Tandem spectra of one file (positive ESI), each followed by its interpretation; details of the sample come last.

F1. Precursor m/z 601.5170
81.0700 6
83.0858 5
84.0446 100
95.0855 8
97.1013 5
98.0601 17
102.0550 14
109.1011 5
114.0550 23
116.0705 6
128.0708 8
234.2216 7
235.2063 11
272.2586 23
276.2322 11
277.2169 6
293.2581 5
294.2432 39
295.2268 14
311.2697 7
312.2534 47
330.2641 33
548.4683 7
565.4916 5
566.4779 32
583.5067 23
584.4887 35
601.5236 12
The ion is best explained as C34H69N2O6+. Retention time: 8.7 min.
Annotated peaks: m/z 81.0700 C6H9+; m/z 83.0858 C6H11+; m/z 84.0446 C4H6NO+; m/z 95.0855 C7H11+; m/z 97.1013 C7H13+; m/z 98.0601 C5H8NO+; m/z 102.0550 C4H8NO2+; m/z 109.1011 C8H13+; m/z 114.0550 C5H8NO2+; m/z 116.0705 C5H10NO2+; m/z 128.0708 C6H10NO2+; m/z 234.2216 C16H28N+; m/z 235.2063 C16H27O+; m/z 272.2586 C16H34NO2+; m/z 276.2322 C18H30NO+; m/z 277.2169 C18H29O2+; m/z 293.2581 C18H33N2O+; m/z 294.2432 C18H32NO2+; m/z 295.2268 C18H31O3+; m/z 311.2697 C18H35N2O2+; m/z 312.2534 C18H34NO3+; m/z 330.2641 C18H36NO4+; m/z 548.4683 C34H62NO4+ (2 H2O + NH3 lost); m/z 566.4779 C34H64NO5+ (H2O + NH3 lost); m/z 583.5067 C34H67N2O5+ (H2O lost); m/z 584.4887 C34H66NO6+ (NH3 lost)

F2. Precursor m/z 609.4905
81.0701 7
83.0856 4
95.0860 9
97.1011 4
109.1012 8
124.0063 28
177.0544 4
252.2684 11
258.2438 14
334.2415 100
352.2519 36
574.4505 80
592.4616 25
Likely formula C32H65NO6S ([M+NH4]+, ion C32H69N2O6S+). Class: Fatty Acyls. Retention time: 8.5 min.
Ranked candidates for C32H65NO6S [M+NH4]+: CC(C)CCCCCCCCCCCC(O)C(CS(=O)(=O)O)NC(=O)C(O)CCCCCCCCCCC(C)C 18%; CCCCCCCCCCCCCCC(O)C(CS(=O)(=O)O)NC(=O)C(O)CCCCCCCCCCCCC 4%; other 78%
Annotated peaks: m/z 81.0701 C6H9+; m/z 95.0860 C7H11+; m/z 97.1011 C7H13+; m/z 109.1012 C8H13+; m/z 124.0063 C2H6NO3S+; m/z 177.0544 C10H9O3+; m/z 252.2684 C17H34N+; m/z 258.2438 C15H32NO2+; m/z 334.2415 C17H36NO3S+; m/z 352.2519 C17H38NO4S+; m/z 574.4505 C32H64NO5S+ (H2O + NH3 lost); m/z 592.4616 C32H66NO6S+ (NH3 lost)

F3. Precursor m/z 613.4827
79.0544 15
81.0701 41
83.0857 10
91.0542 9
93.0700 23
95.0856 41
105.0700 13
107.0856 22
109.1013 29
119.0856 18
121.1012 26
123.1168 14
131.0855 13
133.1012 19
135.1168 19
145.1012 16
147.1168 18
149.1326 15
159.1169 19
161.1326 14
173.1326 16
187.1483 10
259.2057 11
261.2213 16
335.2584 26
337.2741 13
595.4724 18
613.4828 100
The ion is C39H65O5+. Class: Glycerolipids. Retention time: 8.7 min.
Annotated peaks: m/z 79.0544 C6H7+; m/z 81.0701 C6H9+; m/z 83.0857 C6H11+; m/z 91.0542 C7H7+; m/z 93.0700 C7H9+; m/z 95.0856 C7H11+; m/z 105.0700 C8H9+; m/z 107.0856 C8H11+; m/z 109.1013 C8H13+; m/z 119.0856 C9H11+; m/z 131.0855 C10H11+; m/z 133.1012 C10H13+; m/z 135.1168 C10H15+; m/z 145.1012 C11H13+; m/z 147.1168 C11H15+; m/z 149.1326 C11H17+; m/z 159.1169 C12H15+; m/z 161.1326 C12H17+; m/z 173.1326 C13H17+; m/z 187.1483 C14H19+; m/z 259.2057 C18H27O+; m/z 261.2213 C18H29O+; m/z 335.2584 C21H35O3+; m/z 337.2741 C21H37O3+; m/z 595.4724 C39H63O4+ (H2O lost); m/z 613.4828 C39H65O5+ precursor

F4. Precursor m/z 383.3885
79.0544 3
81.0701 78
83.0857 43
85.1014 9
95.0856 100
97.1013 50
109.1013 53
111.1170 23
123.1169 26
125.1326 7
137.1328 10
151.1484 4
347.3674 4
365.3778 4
The ion is C25H51O2+. Retention time: 8.5 min.
Annotated peaks: m/z 81.0701 C6H9+; m/z 83.0857 C6H11+; m/z 85.1014 C6H13+; m/z 95.0856 C7H11+; m/z 97.1013 C7H13+; m/z 109.1013 C8H13+; m/z 111.1170 C8H15+; m/z 125.1326 C9H17+; m/z 137.1328 C10H17+; m/z 347.3674 C25H47+ (2 H2O lost); m/z 365.3778 C25H49O+ (H2O lost)

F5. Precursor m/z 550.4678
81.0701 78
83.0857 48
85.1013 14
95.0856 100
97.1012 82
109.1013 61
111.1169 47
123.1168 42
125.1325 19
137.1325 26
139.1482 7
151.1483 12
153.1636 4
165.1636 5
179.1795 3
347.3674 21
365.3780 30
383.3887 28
Likely formula C30H60O7 ([M+NH4]+, ion C30H64NO7+). Class: Fatty Acyls. Retention time: 8.6 min.
Annotated peaks: m/z 81.0701 C6H9+; m/z 83.0857 C6H11+; m/z 85.1013 C6H13+; m/z 95.0856 C7H11+; m/z 97.1012 C7H13+; m/z 109.1013 C8H13+; m/z 111.1169 C8H15+; m/z 125.1325 C9H17+; m/z 137.1325 C10H17+; m/z 139.1482 C10H19+; m/z 151.1483 C11H19+; m/z 153.1636 C11H21+; m/z 165.1636 C12H21+; m/z 383.3887 C25H51O2+

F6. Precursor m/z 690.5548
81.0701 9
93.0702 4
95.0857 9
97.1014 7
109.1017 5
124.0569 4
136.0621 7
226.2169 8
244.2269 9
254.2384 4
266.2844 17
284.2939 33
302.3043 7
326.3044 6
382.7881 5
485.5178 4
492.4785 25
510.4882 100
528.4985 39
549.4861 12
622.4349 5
Likely formula C38H75NO9 ([M+H]+, ion C38H76NO9+). Class: Sphingolipids. Retention time: 8.5 min.
Annotated peaks: m/z 81.0701 C6H9+; m/z 95.0857 C7H11+; m/z 97.1014 C7H13+; m/z 109.1017 C8H13+; m/z 226.2169 C14H28NO+; m/z 244.2269 C14H30NO2+; m/z 266.2844 C18H36N+; m/z 284.2939 C18H38NO+; m/z 492.4785 C32H62NO2+; m/z 510.4882 C32H64NO3+; m/z 528.4985 C32H66NO4+; m/z 549.4861 C35H65O4+

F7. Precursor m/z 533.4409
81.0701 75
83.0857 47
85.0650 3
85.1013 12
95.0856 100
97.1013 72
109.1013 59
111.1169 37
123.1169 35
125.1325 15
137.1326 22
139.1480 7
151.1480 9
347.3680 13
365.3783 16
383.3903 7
Likely formula C30H60O7 ([M+H]+, ion C30H61O7+). Class: Fatty Acyls. Retention time: 8.5 min.
Annotated peaks: m/z 81.0701 C6H9+; m/z 83.0857 C6H11+; m/z 85.1013 C6H13+; m/z 95.0856 C7H11+; m/z 97.1013 C7H13+; m/z 109.1013 C8H13+; m/z 111.1169 C8H15+; m/z 125.1325 C9H17+; m/z 137.1326 C10H17+; m/z 139.1480 C10H19+; m/z 151.1480 C11H19+; m/z 365.3783 C25H49O+; m/z 383.3903 C25H51O2+

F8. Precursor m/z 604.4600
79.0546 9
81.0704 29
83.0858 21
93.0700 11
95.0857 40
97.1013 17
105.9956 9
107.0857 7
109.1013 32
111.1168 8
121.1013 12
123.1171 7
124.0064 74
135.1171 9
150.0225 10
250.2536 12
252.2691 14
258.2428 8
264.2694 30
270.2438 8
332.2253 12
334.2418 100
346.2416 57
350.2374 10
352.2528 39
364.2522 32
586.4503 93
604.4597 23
Likely formula C33H65NO6S ([M+H]+, ion C33H66NO6S+). Class: Fatty Acyls. Retention time: 8.5 min.
Annotated peaks: m/z 79.0546 C6H7+; m/z 81.0704 C6H9+; m/z 83.0858 C6H11+; m/z 93.0700 C7H9+; m/z 95.0857 C7H11+; m/z 97.1013 C7H13+; m/z 105.9956 C2H4NO2S+; m/z 107.0857 C8H11+; m/z 109.1013 C8H13+; m/z 111.1168 C8H15+; m/z 124.0064 C2H6NO3S+; m/z 135.1171 C10H15+; m/z 150.0225 C4H8NO3S+; m/z 250.2536 C17H32N+; m/z 252.2691 C17H34N+; m/z 258.2428 C15H32NO2+; m/z 264.2694 C18H34N+; m/z 270.2438 C16H32NO2+; m/z 332.2253 C17H34NO3S+; m/z 334.2418 C17H36NO3S+; m/z 346.2416 C18H36NO3S+; m/z 350.2374 C17H36NO4S+; m/z 352.2528 C17H38NO4S+; m/z 364.2522 C18H38NO4S+; m/z 586.4503 C33H64NO5S+ (H2O lost); m/z 604.4597 C33H66NO6S+ precursor

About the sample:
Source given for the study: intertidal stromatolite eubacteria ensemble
Acquired on: Q Exactive
Preparation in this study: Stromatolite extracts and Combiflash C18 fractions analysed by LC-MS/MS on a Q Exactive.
Sample: setting: intertidal pool
Data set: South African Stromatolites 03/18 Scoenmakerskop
